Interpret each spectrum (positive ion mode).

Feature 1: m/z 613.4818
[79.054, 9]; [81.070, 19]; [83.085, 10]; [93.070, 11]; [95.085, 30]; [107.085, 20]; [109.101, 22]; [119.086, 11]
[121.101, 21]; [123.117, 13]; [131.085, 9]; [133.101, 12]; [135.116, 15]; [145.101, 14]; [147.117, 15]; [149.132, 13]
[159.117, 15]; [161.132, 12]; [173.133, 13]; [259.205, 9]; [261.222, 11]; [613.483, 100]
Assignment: The ion is C39H65O5+. Elutes at 24.0 min.
Annotated peaks: 79.054 C6H7+; 81.070 C6H9+; 83.085 C6H11+; 93.070 C7H9+; 95.085 C7H11+; 107.085 C8H11+; 109.101 C8H13+; 119.086 C9H11+; 121.101 C9H13+; 123.117 C9H15+; 131.085 C10H11+; 133.101 C10H13+; 135.116 C10H15+; 145.101 C11H13+; 147.117 C11H15+; 149.132 C11H17+; 159.117 C12H15+; 161.132 C12H17+; 173.133 C13H17+; 259.205 C18H27O+; 261.222 C18H29O+; 613.483 precursor

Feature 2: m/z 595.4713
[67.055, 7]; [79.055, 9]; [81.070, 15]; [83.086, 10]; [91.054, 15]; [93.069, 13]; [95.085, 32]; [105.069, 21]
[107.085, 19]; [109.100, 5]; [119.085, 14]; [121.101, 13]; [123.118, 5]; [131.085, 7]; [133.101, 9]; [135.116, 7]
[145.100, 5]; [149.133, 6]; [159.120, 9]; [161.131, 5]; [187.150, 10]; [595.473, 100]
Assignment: The ion is C39H63O4+. Class: Glycerolipids. Elutes at 24.0 min.
Annotated peaks: 67.055 C5H7+; 81.070 C6H9+; 83.086 C6H11+; 91.054 C7H7+; 93.069 C7H9+; 95.085 C7H11+; 105.069 C8H9+; 107.085 C8H11+; 109.100 C8H13+; 119.085 C9H11+; 121.101 C9H13+; 131.085 C10H11+; 133.101 C10H13+; 135.116 C10H15+; 149.133 C11H17+; 595.473 precursor

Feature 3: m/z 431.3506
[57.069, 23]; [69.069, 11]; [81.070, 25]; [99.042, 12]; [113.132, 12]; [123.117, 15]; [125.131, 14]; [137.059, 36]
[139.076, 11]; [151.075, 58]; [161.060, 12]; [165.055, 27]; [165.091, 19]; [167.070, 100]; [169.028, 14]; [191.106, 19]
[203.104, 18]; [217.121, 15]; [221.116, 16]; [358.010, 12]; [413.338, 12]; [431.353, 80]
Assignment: The ion is C28H47O3+. Elutes at 24.0 min.
Annotated peaks: 57.069 C4H9+; 69.069 C5H9+; 81.070 C6H9+; 113.132 C8H17+; 123.117 C9H15+; 125.131 C9H17+; 137.059 C8H9O2+; 139.076 C8H11O2+; 151.075 C9H11O2+; 161.060 C10H9O2+; 165.055 C9H9O3+; 165.091 C10H13O2+; 167.070 C9H11O3+; 191.106 C12H15O2+; 217.121 C14H17O2+; 221.116 C13H17O3+; 431.353 precursor

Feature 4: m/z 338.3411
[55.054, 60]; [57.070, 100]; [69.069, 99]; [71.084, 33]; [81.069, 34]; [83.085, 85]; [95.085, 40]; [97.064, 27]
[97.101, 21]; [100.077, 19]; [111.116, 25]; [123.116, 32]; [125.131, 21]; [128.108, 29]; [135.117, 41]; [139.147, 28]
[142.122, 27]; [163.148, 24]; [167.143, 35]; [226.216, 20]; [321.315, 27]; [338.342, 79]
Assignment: C22H43NO, [M+H]+: FA 22:1 amide or an isomer (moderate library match). Elutes at 24.1 min.
Annotated peaks: 55.054 C4H7+; 57.070 C4H9+; 69.069 C5H9+; 81.069 C6H9+; 83.085 C6H11+; 95.085 C7H11+; 97.064 C6H9O+; 97.101 C7H13+; 111.116 C8H15+; 123.116 C9H15+; 135.117 C10H15+; 142.122 C8H16NO+ (C14H28 lost); 163.148 C12H19+ (C10H25NO lost); 167.143 C11H19O+ (C11H25N lost); 226.216 C14H28NO+ (C8H16 lost); 321.315 C22H41O+ (NH3 lost); 338.342 precursor

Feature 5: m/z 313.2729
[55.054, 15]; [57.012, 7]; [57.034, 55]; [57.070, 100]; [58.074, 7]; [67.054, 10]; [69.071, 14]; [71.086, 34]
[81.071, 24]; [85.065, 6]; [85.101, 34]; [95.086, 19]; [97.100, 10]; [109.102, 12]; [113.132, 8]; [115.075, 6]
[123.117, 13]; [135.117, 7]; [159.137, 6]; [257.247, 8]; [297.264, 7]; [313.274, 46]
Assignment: The ion is C19H37O3+. Class: Glycerolipids. Elutes at 24.1 min.
Annotated peaks: 55.054 C4H7+; 57.034 C3H5O+; 57.070 C4H9+; 67.054 C5H7+; 71.086 C5H11+; 85.065 C5H9O+; 85.101 C6H13+; 95.086 C7H11+; 113.132 C8H17+; 115.075 C6H11O2+ (C13H26O lost); 123.117 C9H15+ (C10H22O3 lost); 135.117 C10H15+ (C9H22O3 lost); 159.137 C9H19O2+ (C10H18O lost); 257.247 C16H33O2+ (C3H4O lost); 313.274 precursor

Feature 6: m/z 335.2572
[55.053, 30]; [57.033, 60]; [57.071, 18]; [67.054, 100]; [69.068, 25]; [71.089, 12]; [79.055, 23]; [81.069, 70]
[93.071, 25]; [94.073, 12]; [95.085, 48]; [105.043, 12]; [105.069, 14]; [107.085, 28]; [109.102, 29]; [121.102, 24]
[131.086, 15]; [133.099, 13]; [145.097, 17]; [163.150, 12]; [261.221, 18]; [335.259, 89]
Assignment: The ion is C21H35O3+. Elutes at 24.1 min.
Annotated peaks: 55.053 C4H7+; 57.033 C3H5O+; 57.071 C4H9+; 67.054 C5H7+; 81.069 C6H9+; 95.085 C7H11+; 107.085 C8H11+; 131.086 C10H11+; 261.221 C18H29O+ (C3H6O2 lost); 335.259 precursor

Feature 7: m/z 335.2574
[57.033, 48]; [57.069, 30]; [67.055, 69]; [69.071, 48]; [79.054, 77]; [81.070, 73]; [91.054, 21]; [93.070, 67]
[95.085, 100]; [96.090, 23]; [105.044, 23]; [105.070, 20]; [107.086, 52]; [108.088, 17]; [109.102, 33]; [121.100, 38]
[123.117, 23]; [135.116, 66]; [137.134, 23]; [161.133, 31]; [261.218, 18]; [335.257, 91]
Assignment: The ion is C21H35O3+. Elutes at 24.1 min.
Annotated peaks: 57.033 C3H5O+; 57.069 C4H9+; 67.055 C5H7+; 69.071 C5H9+; 79.054 C6H7+; 81.070 C6H9+; 91.054 C7H7+; 93.070 C7H9+; 95.085 C7H11+; 105.070 C8H9+; 107.086 C8H11+; 121.100 C9H13+; 123.117 C9H15+; 135.116 C10H15+; 335.257 precursor

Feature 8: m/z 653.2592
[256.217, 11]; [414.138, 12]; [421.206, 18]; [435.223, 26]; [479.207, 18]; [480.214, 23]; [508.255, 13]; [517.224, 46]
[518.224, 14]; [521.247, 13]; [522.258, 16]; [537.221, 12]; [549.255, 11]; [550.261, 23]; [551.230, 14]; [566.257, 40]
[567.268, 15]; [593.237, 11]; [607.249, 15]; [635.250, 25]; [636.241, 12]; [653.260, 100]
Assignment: C33H41ClF3N2O6+ fits the precursor and fragments; [M+H]+ of C33H40ClF3N2O6. Structure not assigned. Elutes at 24.1 min.
Annotated peaks: 256.217 C19H28+•; 508.255 C32H37ClF2N+ (CH4FNO6 lost); 593.237 C31H37ClF3N2O4+ (C2H4O2 lost); 607.249 C32H40ClF2NO6+•; 635.250 C33H39ClF3N2O5+ (H2O lost); 653.260 precursor

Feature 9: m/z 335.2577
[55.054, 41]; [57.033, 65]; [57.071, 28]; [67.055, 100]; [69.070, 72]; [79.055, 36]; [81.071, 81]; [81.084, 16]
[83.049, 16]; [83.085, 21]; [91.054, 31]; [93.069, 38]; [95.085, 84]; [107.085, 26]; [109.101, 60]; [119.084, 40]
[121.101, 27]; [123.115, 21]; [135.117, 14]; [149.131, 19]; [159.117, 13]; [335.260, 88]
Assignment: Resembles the [M+H-H2O]+ spectrum of MG 18:1 (m/z 339.2894); the precursor differs by -H4. 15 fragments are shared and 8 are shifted. That gives C21H35O3+. The scaffold is a hypothesis. Elutes at 24.2 min.
Annotated peaks: 55.054 C4H7+; 57.033 C3H5O+; 67.055 C5H7+; 69.070 C5H9+; 79.055 C6H7+; 81.071 C6H9+; 83.085 C6H11+; 91.054 C7H7+; 93.069 C7H9+; 95.085 C7H11+; 107.085 C8H11+; 109.101 C8H13+; 121.101 C9H13+; 135.117 C10H15+; 159.117 C12H15+ (C9H20O3 lost); 335.260 precursor

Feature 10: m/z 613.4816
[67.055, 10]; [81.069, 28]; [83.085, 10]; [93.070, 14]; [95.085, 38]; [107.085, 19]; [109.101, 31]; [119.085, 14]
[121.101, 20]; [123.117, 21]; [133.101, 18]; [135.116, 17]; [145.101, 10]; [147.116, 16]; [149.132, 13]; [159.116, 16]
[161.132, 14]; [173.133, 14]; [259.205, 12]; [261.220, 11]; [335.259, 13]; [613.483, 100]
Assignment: The ion is C39H65O5+. Elutes at 24.2 min.
Annotated peaks: 67.055 C5H7+; 81.069 C6H9+; 83.085 C6H11+; 93.070 C7H9+; 95.085 C7H11+; 107.085 C8H11+; 109.101 C8H13+; 119.085 C9H11+; 121.101 C9H13+; 123.117 C9H15+; 133.101 C10H13+; 135.116 C10H15+; 145.101 C11H13+; 147.116 C11H15+; 149.132 C11H17+; 159.116 C12H15+; 161.132 C12H17+; 173.133 C13H17+; 259.205 C18H27O+; 261.220 C18H29O+; 335.259 C21H35O3+; 613.483 precursor

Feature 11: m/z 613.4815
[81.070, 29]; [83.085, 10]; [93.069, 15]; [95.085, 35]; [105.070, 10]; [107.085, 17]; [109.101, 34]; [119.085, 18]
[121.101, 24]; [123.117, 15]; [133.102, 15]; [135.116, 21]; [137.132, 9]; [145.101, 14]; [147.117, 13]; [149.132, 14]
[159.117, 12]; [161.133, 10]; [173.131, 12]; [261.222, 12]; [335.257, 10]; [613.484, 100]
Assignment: The ion is C39H65O5+. Class: Glycerolipids. Elutes at 24.3 min.
Annotated peaks: 81.070 C6H9+; 83.085 C6H11+; 93.069 C7H9+; 95.085 C7H11+; 105.070 C8H9+; 107.085 C8H11+; 109.101 C8H13+; 119.085 C9H11+; 121.101 C9H13+; 123.117 C9H15+; 133.102 C10H13+; 135.116 C10H15+; 137.132 C10H17+; 145.101 C11H13+; 147.117 C11H15+; 149.132 C11H17+; 159.117 C12H15+; 161.133 C12H17+; 173.131 C13H17+; 261.222 C18H29O+; 335.257 C21H35O3+; 613.484 precursor

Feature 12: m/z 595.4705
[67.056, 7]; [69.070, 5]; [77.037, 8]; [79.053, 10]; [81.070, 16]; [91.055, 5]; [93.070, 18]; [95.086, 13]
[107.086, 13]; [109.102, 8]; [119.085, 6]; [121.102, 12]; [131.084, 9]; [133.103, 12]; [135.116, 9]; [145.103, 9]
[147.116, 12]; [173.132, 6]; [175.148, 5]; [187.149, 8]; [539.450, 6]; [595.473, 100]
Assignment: The ion is C39H63O4+. Elutes at 24.3 min.
Annotated peaks: 69.070 C5H9+; 79.053 C6H7+; 81.070 C6H9+; 93.070 C7H9+; 95.086 C7H11+; 107.086 C8H11+; 109.102 C8H13+; 119.085 C9H11+; 121.102 C9H13+; 135.116 C10H15+; 147.116 C11H15+; 173.132 C13H17+; 175.148 C13H19+; 595.473 precursor

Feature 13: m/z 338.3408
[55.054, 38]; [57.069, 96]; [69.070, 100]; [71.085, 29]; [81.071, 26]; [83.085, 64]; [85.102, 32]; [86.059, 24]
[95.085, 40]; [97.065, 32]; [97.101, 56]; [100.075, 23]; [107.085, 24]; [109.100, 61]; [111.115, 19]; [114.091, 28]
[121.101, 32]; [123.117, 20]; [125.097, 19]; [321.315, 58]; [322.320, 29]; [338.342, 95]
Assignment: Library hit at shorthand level: FA 22:1 amide | C22H43NO | [M+H]+. (fatty acid amide). Elutes at 24.3 min.
Annotated peaks: 55.054 C4H7+; 57.069 C4H9+; 69.070 C5H9+; 71.085 C5H11+; 83.085 C6H11+; 85.102 C6H13+; 86.059 C4H8NO+; 95.085 C7H11+; 97.065 C6H9O+; 97.101 C7H13+; 100.075 C5H10NO+; 107.085 C8H11+; 109.100 C8H13+; 114.091 C6H12NO+; 121.101 C9H13+; 123.117 C9H15+; 321.315 C22H41O+ (NH3 lost); 338.342 precursor

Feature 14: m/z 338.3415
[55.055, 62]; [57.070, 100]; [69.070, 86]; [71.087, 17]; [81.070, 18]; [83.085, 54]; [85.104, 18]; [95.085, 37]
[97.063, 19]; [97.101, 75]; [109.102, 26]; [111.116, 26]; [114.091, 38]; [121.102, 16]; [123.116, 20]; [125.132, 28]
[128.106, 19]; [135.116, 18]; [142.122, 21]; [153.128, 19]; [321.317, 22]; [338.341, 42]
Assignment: [M+H]+ of FA 22:1 amide, C22H43NO. Elutes at 24.3 min.
Annotated peaks: 55.055 C4H7+; 57.070 C4H9+; 69.070 C5H9+; 81.070 C6H9+; 83.085 C6H11+; 95.085 C7H11+; 97.101 C7H13+; 111.116 C8H15+; 114.091 C6H12NO+; 123.116 C9H15+; 125.132 C9H17+; 135.116 C10H15+; 142.122 C8H16NO+ (C14H28 lost); 153.128 C10H17O+ (C12H27N lost); 338.341 precursor

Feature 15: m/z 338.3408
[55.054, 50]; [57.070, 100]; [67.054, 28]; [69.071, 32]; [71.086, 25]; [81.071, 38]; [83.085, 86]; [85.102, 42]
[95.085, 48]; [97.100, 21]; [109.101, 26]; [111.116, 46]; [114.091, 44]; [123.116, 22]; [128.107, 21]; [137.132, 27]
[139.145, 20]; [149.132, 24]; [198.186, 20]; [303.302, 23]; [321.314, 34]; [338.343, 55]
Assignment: [M+H]+ of C22H43NO. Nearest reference: FA 22:1 amide; the fit is partial. The chain is known only by its carbons and double bonds. Class: fatty acid amide. Elutes at 24.4 min.
Annotated peaks: 55.054 C4H7+; 57.070 C4H9+; 67.054 C5H7+; 69.071 C5H9+; 71.086 C5H11+; 83.085 C6H11+; 85.102 C6H13+; 95.085 C7H11+; 97.100 C7H13+; 109.101 C8H13+; 111.116 C8H15+; 114.091 C6H12NO+; 123.116 C9H15+; 128.107 C7H14NO+; 137.132 C10H17+; 149.132 C11H17+ (C11H27NO lost); 303.302 C22H39+ (H2O + NH3 lost); 321.314 C22H41O+ (NH3 lost); 338.343 precursor

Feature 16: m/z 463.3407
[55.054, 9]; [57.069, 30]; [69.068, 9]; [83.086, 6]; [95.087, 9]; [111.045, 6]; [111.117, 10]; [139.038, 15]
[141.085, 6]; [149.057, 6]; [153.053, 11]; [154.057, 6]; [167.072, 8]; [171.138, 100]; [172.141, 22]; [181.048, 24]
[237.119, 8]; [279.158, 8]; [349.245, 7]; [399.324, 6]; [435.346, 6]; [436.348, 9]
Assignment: The ion is C28H47O5+. Elutes at 24.4 min.
Annotated peaks: 55.054 C4H7+; 57.069 C4H9+; 83.086 C6H11+; 111.117 C8H15+; 139.038 C7H7O3+; 153.053 C8H9O3+; 171.138 C10H19O2+; 181.048 C9H9O4+; 279.158 C16H23O4+ (C12H24O lost); 399.324 C27H43O2+ (CH2O2 + H2O lost); 435.346 C27H47O4+ (CO lost)

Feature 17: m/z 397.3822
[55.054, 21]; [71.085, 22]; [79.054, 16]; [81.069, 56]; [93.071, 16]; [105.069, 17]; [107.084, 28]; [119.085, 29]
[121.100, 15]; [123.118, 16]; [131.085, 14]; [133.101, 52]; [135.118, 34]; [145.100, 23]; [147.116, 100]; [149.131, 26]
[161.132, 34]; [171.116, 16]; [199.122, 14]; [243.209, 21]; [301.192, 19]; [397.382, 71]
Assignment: The ion is C29H49+. Class: Steroids and steroid derivatives. Elutes at 24.4 min.
Annotated peaks: 55.054 C4H7+; 71.085 C5H11+; 79.054 C6H7+; 81.069 C6H9+; 93.071 C7H9+; 105.069 C8H9+; 107.084 C8H11+; 119.085 C9H11+; 121.100 C9H13+; 131.085 C10H11+; 133.101 C10H13+; 145.100 C11H13+; 147.116 C11H15+; 149.131 C11H17+; 161.132 C12H17+; 171.116 C13H15+; 243.209 C18H27+ (C11H22 lost); 397.382 precursor

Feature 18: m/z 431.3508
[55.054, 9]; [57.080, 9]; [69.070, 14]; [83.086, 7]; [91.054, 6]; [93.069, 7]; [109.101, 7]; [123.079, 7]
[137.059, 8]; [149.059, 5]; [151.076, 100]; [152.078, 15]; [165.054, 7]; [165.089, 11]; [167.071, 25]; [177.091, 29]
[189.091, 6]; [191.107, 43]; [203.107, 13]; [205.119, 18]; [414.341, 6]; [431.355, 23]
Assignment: The ion is C28H47O3+. Elutes at 24.4 min.
Annotated peaks: 55.054 C4H7+; 69.070 C5H9+; 83.086 C6H11+; 91.054 C7H7+; 93.069 C7H9+; 109.101 C8H13+; 137.059 C8H9O2+; 149.059 C9H9O2+; 151.076 C9H11O2+; 165.054 C9H9O3+; 177.091 C11H13O2+; 189.091 C12H13O2+; 191.107 C12H15O2+; 203.107 C13H15O2+; 431.355 precursor

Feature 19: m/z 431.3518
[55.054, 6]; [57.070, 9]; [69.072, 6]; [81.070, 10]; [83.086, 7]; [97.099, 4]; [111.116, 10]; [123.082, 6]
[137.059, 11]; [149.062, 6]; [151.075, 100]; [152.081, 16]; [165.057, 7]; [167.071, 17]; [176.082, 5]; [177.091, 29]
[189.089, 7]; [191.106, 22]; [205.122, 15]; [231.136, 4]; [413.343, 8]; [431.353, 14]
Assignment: The ion is C28H47O3+. Class: Prenol lipids. Elutes at 24.4 min.
Annotated peaks: 55.054 C4H7+; 57.070 C4H9+; 81.070 C6H9+; 83.086 C6H11+; 111.116 C8H15+; 137.059 C8H9O2+; 151.075 C9H11O2+; 167.071 C9H11O3+; 177.091 C11H13O2+; 191.106 C12H15O2+; 205.122 C13H17O2+; 231.136 C15H19O2+; 413.343 C28H45O2+ (H2O lost); 431.353 precursor

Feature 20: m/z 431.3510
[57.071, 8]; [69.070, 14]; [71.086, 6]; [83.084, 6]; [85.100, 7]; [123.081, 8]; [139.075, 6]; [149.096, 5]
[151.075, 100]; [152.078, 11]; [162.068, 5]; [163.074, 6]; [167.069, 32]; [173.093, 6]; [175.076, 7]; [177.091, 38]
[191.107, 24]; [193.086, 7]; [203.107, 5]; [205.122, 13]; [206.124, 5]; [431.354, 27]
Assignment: The ion is C28H47O3+. Elutes at 24.4 min.
Annotated peaks: 69.070 C5H9+; 71.086 C5H11+; 83.084 C6H11+; 85.100 C6H13+; 123.081 C8H11O+; 139.075 C8H11O2+; 149.096 C10H13O+; 151.075 C9H11O2+; 167.069 C9H11O3+; 175.076 C11H11O2+; 177.091 C11H13O2+; 191.107 C12H15O2+; 193.086 C11H13O3+; 203.107 C13H15O2+; 205.122 C13H17O2+; 431.354 precursor

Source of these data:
Species: Nepenthes x ventrata
Mass spectrometer: Bruker Daltonics maXis series
Study design: Leaf blades and pitcher tissue of the carnivorous hybrid Nepenthes x ventrata were compared by untargeted LC-MS metabolomics. Pitchers were either fed Drosophila melanogaster for 72 h or left unfed, and polar and non-polar extracts were analysed.
Sample metadata: method: concentrated injection, positive mode; extract: polar (methanol buffer); time: 72 h; material: leaf blade; treatment: fed Drosophila melanogaster
Data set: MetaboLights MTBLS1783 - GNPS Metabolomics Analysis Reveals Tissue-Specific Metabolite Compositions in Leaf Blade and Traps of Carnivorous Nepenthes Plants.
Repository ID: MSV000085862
